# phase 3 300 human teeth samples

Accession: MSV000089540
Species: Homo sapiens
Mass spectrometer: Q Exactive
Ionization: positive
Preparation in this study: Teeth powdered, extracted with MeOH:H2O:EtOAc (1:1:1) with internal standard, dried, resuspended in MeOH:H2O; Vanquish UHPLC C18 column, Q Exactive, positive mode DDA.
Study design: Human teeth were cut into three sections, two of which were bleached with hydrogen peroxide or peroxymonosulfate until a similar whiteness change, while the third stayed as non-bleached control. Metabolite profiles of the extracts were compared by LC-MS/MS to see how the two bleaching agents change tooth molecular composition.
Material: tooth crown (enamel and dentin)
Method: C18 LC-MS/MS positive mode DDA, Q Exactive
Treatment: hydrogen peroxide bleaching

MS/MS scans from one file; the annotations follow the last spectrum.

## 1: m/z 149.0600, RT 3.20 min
(63.0788 m/z, 24)
(93.0573 m/z, 27)
(94.0652 m/z, 43)
(105.0338 m/z, 542) C7H5O+ (C2H4O lost)
(105.0700 m/z, 35) C8H9+ (CO2 lost)
(106.0656 m/z, 64)
(120.0816 m/z, 36)
(122.0974 m/z, 29)
(131.0505 m/z, 25)
(131.0860 m/z, 47)
(133.0527 m/z, 21)
(133.0646 m/z, 24)
(133.0896 m/z, 37)
(149.0602 m/z, 999) C9H9O2+ (precursor)
## 2: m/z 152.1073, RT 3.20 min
(59.0735 m/z, 28)
(69.0703 m/z, 25) C5H9+ (C4H5NO lost)
(93.0700 m/z, 31) C7H9+ (C2H5NO lost)
(95.0856 m/z, 19) C7H11+ (C2H3NO lost)
(96.0443 m/z, 106) C5H6NO+ (C4H8 lost)
(109.1012 m/z, 27) C8H13+ (HNCO lost)
(110.0603 m/z, 48) C6H8NO+ (C3H6 lost)
(110.0970 m/z, 78) C7H12N+ (C2H2O lost)
(111.0806 m/z, 22) C7H11O+ (C2H3N lost)
(124.0761 m/z, 45) C7H10NO+ (C2H4 lost)
(124.1123 m/z, 33) C8H14N+ (CO lost)
(128.0197 m/z, 33)
(134.0964 m/z, 45) C9H12N+ (H2O lost)
(152.1074 m/z, 999) C9H14NO+ (precursor)
## 3: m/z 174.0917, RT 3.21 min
(63.9711 m/z, 16)
(91.0544 m/z, 434) C7H7+ (C4H5NO lost)
(94.0289 m/z, 35) C5H4NO+ (C6H8 lost)
(96.0445 m/z, 77) C5H6NO+ (C6H6 lost)
(129.0706 m/z, 60) C10H9+ (CH3NO lost)
(131.0858 m/z, 28) C10H11+ (HNCO lost)
(146.0966 m/z, 48) C10H12N+ (CO lost)
(157.0654 m/z, 36) C11H9O+ (NH3 lost)
(174.0917 m/z, 999) C11H12NO+ (precursor)
## 4: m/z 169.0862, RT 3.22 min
(69.0339 m/z, 50) C4H5O+ (C5H8O2 lost)
(79.0545 m/z, 38)
(81.0702 m/z, 351) C6H9+ (C3H4O3 lost)
(95.0856 m/z, 50) C7H11+ (C2H2O3 lost)
(98.0604 m/z, 51)
(99.0802 m/z, 39)
(109.0652 m/z, 999) C7H9O+ (C2H4O2 lost)
(111.0444 m/z, 365) C6H7O2+ (C3H6O lost)
(123.0808 m/z, 474) C8H11O+ (CH2O2 lost)
(127.0758 m/z, 181) C7H11O2+ (C2H2O lost)
(141.0911 m/z, 46) C8H13O2+ (CO lost)
(146.0300 m/z, 66)
(151.0756 m/z, 75) C9H11O2+ (H2O lost)
(169.0881 m/z, 209) C9H13O3+ (precursor)
## 5: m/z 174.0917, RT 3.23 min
(75.9144 m/z, 18)
(87.9154 m/z, 19)
(91.0544 m/z, 249) C7H7+ (C4H5NO lost)
(92.0577 m/z, 27)
(94.0288 m/z, 59) C5H4NO+ (C6H8 lost)
(96.0445 m/z, 63) C5H6NO+ (C6H6 lost)
(117.0702 m/z, 113) C9H9+ (C2H3NO lost)
(129.0703 m/z, 74) C10H9+ (CH3NO lost)
(131.0856 m/z, 81) C10H11+ (HNCO lost)
(157.0652 m/z, 38) C11H9O+ (NH3 lost)
(174.0916 m/z, 999) C11H12NO+ (precursor)
## 6: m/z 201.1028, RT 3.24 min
(72.0812 m/z, 20)
(81.0700 m/z, 18) C6H9+ (C6H4N2O lost)
(91.0547 m/z, 17) C7H7+ (C5H6N2O lost)
(95.0857 m/z, 23)
(113.0965 m/z, 18)
(123.0558 m/z, 25) C6H7N2O+ (C6H6 lost)
(123.0807 m/z, 41) C8H11O+ (C4H2N2 lost)
(141.0659 m/z, 16)
(158.0968 m/z, 32) C11H12N+ (HNCO lost)
(159.0918 m/z, 34) C10H11N2+ (C2H2O lost)
(160.0753 m/z, 23) C10H10NO+ (C2H3N lost)
(175.0869 m/z, 27) C10H11N2O+ (C2H2 lost)
(184.0774 m/z, 18)
(201.1028 m/z, 999) C12H13N2O+ (precursor)
## 7: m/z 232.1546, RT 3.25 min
(55.0547 m/z, 48) C4H7+ (C7H15NO4 lost)
(59.0496 m/z, 40) C3H7O+ (C8H15NO3 lost)
(69.0702 m/z, 64) C5H9+ (C6H13NO4 lost)
(79.0546 m/z, 47) C6H7+ (C5H15NO4 lost)
(95.0857 m/z, 174) C7H11+ (C4H11NO4 lost)
(97.0650 m/z, 999) C6H9O+ (C5H13NO3 lost)
(99.0442 m/z, 316) C5H7O2+ (C6H15NO2 lost)
(101.0598 m/z, 125) C5H9O2+ (C6H13NO2 lost)
(109.1010 m/z, 46) C8H13+ (C3H9NO4 lost)
(115.0756 m/z, 54) C6H11O2+ (C5H11NO2 lost)
(120.0809 m/z, 64)
(123.0806 m/z, 150) C8H11O+ (C3H11NO3 lost)
(137.0965 m/z, 86) C9H13O+ (C2H9NO3 lost)
(205.1342 m/z, 107)
## 8: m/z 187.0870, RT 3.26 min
(91.0543 m/z, 66) C7H7+ (C4H4N2O lost)
(92.0579 m/z, 8)
(118.0654 m/z, 161) C8H8N+ (C3H3NO lost)
(119.0691 m/z, 27)
(125.0965 m/z, 7)
(144.0814 m/z, 10) C10H10N+ (HNCO lost)
(159.0918 m/z, 6)
(187.0871 m/z, 999) C11H11N2O+ (precursor)
## 9: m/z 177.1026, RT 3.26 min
(51.9863 m/z, 9)
(66.0695 m/z, 12)
(66.9374 m/z, 10)
(91.0544 m/z, 22) C7H7+ (C3H6N2O lost)
(102.9587 m/z, 11)
(105.0701 m/z, 114) C8H9+ (C2H4N2O lost)
(134.0965 m/z, 20) C9H12N+ (HNCO lost)
(136.0760 m/z, 25) C8H10NO+ (C2H3N lost)
(162.0784 m/z, 12) C9H10N2O+•
(175.1895 m/z, 12)
(177.1023 m/z, 999) C10H13N2O+ (precursor)
## 10: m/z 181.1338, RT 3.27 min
(55.0547 m/z, 27) C4H7+ (C6H10N2O lost)
(70.0656 m/z, 56) C4H8N+ (C6H9NO lost)
(83.0495 m/z, 84) C5H7O+ (C5H10N2 lost)
(111.0915 m/z, 23) C6H11N2+ (C4H6O lost)
(121.1013 m/z, 29) C9H13+ (CH4N2O lost)
(122.0968 m/z, 16) C8H12N+ (C2H5NO lost)
(123.0807 m/z, 176) C8H11O+ (C2H6N2 lost)
(136.1125 m/z, 14) C9H14N+ (CH3NO lost)
(138.0911 m/z, 14) C8H12NO+ (C2H5N lost)
(139.0869 m/z, 20) C7H11N2O+ (C3H6 lost)
(154.1228 m/z, 73) C9H16NO+ (HCN lost)
(163.1121 m/z, 19)
(166.1098 m/z, 15)
(181.1340 m/z, 999) C10H17N2O+ (precursor)
## 11: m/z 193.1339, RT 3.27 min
(96.0807 m/z, 32) C6H10N+ (C5H7NO lost)
(105.0701 m/z, 56) C8H9+ (C3H8N2O lost)
(107.9670 m/z, 43)
(109.0761 m/z, 31) C6H9N2+ (C5H8O lost)
(126.0913 m/z, 75) C7H12NO+ (C4H5N lost)
(134.0969 m/z, 43) C9H12N+ (C2H5NO lost)
(135.0444 m/z, 34)
(137.0714 m/z, 36) C7H9N2O+ (C4H8 lost)
(148.1122 m/z, 74) C10H14N+ (CH3NO lost)
(151.1125 m/z, 30) C10H15O+ (CH2N2 lost)
(151.1236 m/z, 42) C9H15N2+ (C2H2O lost)
(152.0947 m/z, 55) C8H12N2O+•
(176.1083 m/z, 67) C11H14NO+ (NH3 lost)
(193.1343 m/z, 999) C11H17N2O+ (precursor)
## 12: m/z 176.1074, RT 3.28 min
(91.0544 m/z, 153) C7H7+ (C4H7NO lost)
(93.0696 m/z, 48) C7H9+ (C4H5NO lost)
(98.0602 m/z, 280) C5H8NO+ (C6H6 lost)
(105.0701 m/z, 999) C8H9+ (C3H5NO lost)
(106.0733 m/z, 131)
(108.0448 m/z, 103) C6H6NO+ (C5H8 lost)
(119.0861 m/z, 56) C9H11+ (C2H3NO lost)
(121.1020 m/z, 58) C9H13+ (C2HNO lost)
(122.0968 m/z, 474) C8H12N+ (C3H2O lost)
(134.0963 m/z, 59) C9H12N+ (C2H2O lost)
(136.0762 m/z, 100) C8H10NO+ (C3H4 lost)
(136.1127 m/z, 74)
(159.1163 m/z, 57)
(168.0679 m/z, 58)
## 13: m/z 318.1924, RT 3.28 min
(70.0654 m/z, 129)
(95.0855 m/z, 139) C7H11+
(97.0649 m/z, 999) C6H9O+
(99.0443 m/z, 225) C5H7O2+
(99.0807 m/z, 259) C6H11O+
(101.0600 m/z, 222) C5H9O2+
(111.0441 m/z, 174) C6H7O2+
(113.0599 m/z, 425) C6H9O2+
(115.0756 m/z, 364) C6H11O2+
(121.1016 m/z, 123) C9H13+ (C6H15NO6 lost)
(123.0808 m/z, 189) C8H11O+ (C7H17NO5 lost)
(125.0600 m/z, 460) C7H9O2+ (C8H19NO4 lost)
(127.0756 m/z, 253) C7H11O2+ (C8H17NO4 lost)
(143.0708 m/z, 164) C7H11O3+ (C8H17NO3 lost)
## 14: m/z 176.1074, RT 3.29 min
(55.0185 m/z, 23) C3H3O+ (C8H11N lost)
(72.0448 m/z, 16)
(105.0701 m/z, 577) C8H9+ (C3H5NO lost)
(122.0967 m/z, 226) C8H12N+ (C3H2O lost)
(131.0853 m/z, 32) C10H11+ (CH3NO lost)
(158.0971 m/z, 30) C11H12N+ (H2O lost)
(176.1072 m/z, 999) C11H14NO+ (precursor)
## 15: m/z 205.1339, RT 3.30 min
(108.0810 m/z, 39) C7H10N+ (C5H7NO lost)
(109.0650 m/z, 141) C7H9O+ (C5H8N2 lost)
(123.0806 m/z, 62) C8H11O+ (C4H6N2 lost)
(138.0918 m/z, 38) C8H12NO+ (C4H5N lost)
(141.0915 m/z, 41)
(149.0713 m/z, 39) C8H9N2O+ (C4H8 lost)
(160.1123 m/z, 489) C11H14N+ (CH3NO lost)
(162.1282 m/z, 48) C11H16N+ (HNCO lost)
(169.0864 m/z, 105)
(174.0915 m/z, 46) C11H12NO+ (CH5N lost)
(177.1398 m/z, 52) C11H17N2+ (CO lost)
(188.1076 m/z, 75) C12H14NO+ (NH3 lost)
(188.1435 m/z, 53)
(205.1342 m/z, 999) C12H17N2O+ (precursor)
## 16: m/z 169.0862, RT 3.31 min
(79.0545 m/z, 31)
(81.0701 m/z, 304) C6H9+ (C3H4O3 lost)
(95.0855 m/z, 43) C7H11+ (C2H2O3 lost)
(99.0803 m/z, 35)
(109.0651 m/z, 999) C7H9O+ (C2H4O2 lost)
(109.1014 m/z, 86)
(111.0443 m/z, 333) C6H7O2+ (C3H6O lost)
(111.0802 m/z, 29)
(123.0807 m/z, 416) C8H11O+ (CH2O2 lost)
(127.0755 m/z, 158) C7H11O2+ (C2H2O lost)
(128.0197 m/z, 37)
(150.0921 m/z, 30)
(151.0753 m/z, 54) C9H11O2+ (H2O lost)
(169.0866 m/z, 260) C9H13O3+ (precursor)
## 17: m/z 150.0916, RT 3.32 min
(79.0545 m/z, 38) C6H7+ (C3H5NO lost)
(82.0139 m/z, 84)
(86.9929 m/z, 72)
(94.0652 m/z, 491) C6H8N+ (C3H4O lost)
(100.0246 m/z, 131)
(105.0337 m/z, 115) C7H5O+ (C2H7N lost)
(105.0702 m/z, 100) C8H9+ (CH3NO lost)
(107.0857 m/z, 67) C8H11+ (HNCO lost)
(108.0808 m/z, 76) C7H10N+ (C2H2O lost)
(110.0089 m/z, 219)
(122.0967 m/z, 426) C8H12N+ (CO lost)
(128.0196 m/z, 467)
(133.0654 m/z, 33) C9H9O+ (NH3 lost)
(150.0916 m/z, 999) C9H12NO+ (precursor)
## 18: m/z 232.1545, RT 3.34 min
(59.0495 m/z, 48) C3H7O+ (C8H15NO3 lost)
(69.0704 m/z, 52) C5H9+ (C6H13NO4 lost)
(79.0544 m/z, 54) C6H7+ (C5H15NO4 lost)
(95.0857 m/z, 205) C7H11+ (C4H11NO4 lost)
(97.0649 m/z, 999) C6H9O+ (C5H13NO3 lost)
(99.0441 m/z, 301) C5H7O2+ (C6H15NO2 lost)
(101.0600 m/z, 145) C5H9O2+ (C6H13NO2 lost)
(109.1018 m/z, 88) C8H13+ (C3H9NO4 lost)
(117.0698 m/z, 56) C9H9+ (C2H13NO4 lost)
(120.0812 m/z, 63)
(123.0807 m/z, 134) C8H11O+ (C3H11NO3 lost)
(137.0968 m/z, 84) C9H13O+ (C2H9NO3 lost)
(214.1228 m/z, 67)
(215.1191 m/z, 90)
## 19: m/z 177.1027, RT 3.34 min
(91.0543 m/z, 999) C7H7+ (C3H6N2O lost)
(100.0759 m/z, 367) C5H10NO+ (C5H3N lost)
(105.0700 m/z, 898) C8H9+ (C2H4N2O lost)
(108.0443 m/z, 395) C6H6NO+ (C4H7N lost)
(119.0861 m/z, 599) C9H11+ (CH2N2O lost)
(122.0603 m/z, 498) C7H8NO+ (C3H5N lost)
(122.0968 m/z, 671) C8H12N+ (C2HNO lost)
(133.1015 m/z, 501)
(134.0966 m/z, 448) C9H12N+ (HNCO lost)
(136.0762 m/z, 365) C8H10NO+ (C2H3N lost)
(137.0966 m/z, 790) C9H13O+ (CN2 lost)
(137.1073 m/z, 357)
(147.0807 m/z, 916)
(162.0912 m/z, 552)
## 20: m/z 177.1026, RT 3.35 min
(91.0544 m/z, 27) C7H7+ (C3H6N2O lost)
(105.0701 m/z, 21) C8H9+ (C2H4N2O lost)
(126.9238 m/z, 16)
(147.0807 m/z, 17)
(149.1070 m/z, 28) C9H13N2+ (CO lost)
(163.8600 m/z, 16)
(177.1023 m/z, 999) C10H13N2O+ (precursor)

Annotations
1 (149.0600): Ion formula C9H9O2+; adduct and structure open. Possibly formed in the source.
2 (152.1073): Ion formula C9H14NO+; adduct and structure open. Confidence 0.99.
3 (174.0917): Ion formula C11H12NO+; adduct and structure open. Confidence 1.00.
4 (169.0862): Ion formula C9H13O3+; adduct and structure open. Confidence 1.00.
5 (174.0917): Ion formula C11H12NO+; adduct and structure open. Confidence 1.00.
6 (201.1028): Ion formula C12H13N2O+; adduct and structure open. Class: Diazines.
7 (232.1546): Likely formula C11H18O4 ([M+NH4]+, ion C11H22NO4+).
8 (187.0870): Likely formula C11H10N2O ([M+H]+, ion C11H11N2O+). Confidence 0.91.
Chance of each structure for C11H10N2O [M+H]+: 4-benzylidene-2-methyl-1H-imidazol-5-one, CC1=NC(=Cc2ccccc2)C(=O)N1: 0.28 | other: 0.72
9 (177.1026): Ion formula C10H13N2O+; adduct and structure open. Confidence 0.99.
10 (181.1338): Ion formula C10H17N2O+; adduct and structure open. Confidence 0.98.
11 (193.1339): Ion formula probably C11H17N2O+. Confidence 0.88.
12 (176.1074): Ion formula C11H14NO+; adduct and structure open.
13 (318.1924): Likely formula C15H24O6 ([M+NH4]+, ion C15H28NO6+).
14 (176.1074): Ion formula C11H14NO+; adduct and structure open.
15 (205.1339): Ion formula C12H17N2O+; adduct and structure open.
16 (169.0862): Ion formula C9H13O3+; adduct and structure open.
17 (150.0916): Ion formula C9H12NO+; adduct and structure open.
18 (232.1545): Likely formula C11H18O4 ([M+NH4]+, ion C11H22NO4+). Confidence 0.95.
19 (177.1027): Ion formula probably C10H13N2O+. Confidence 0.62.
20 (177.1026): Ion formula C10H13N2O+; adduct and structure open. Confidence 0.99.
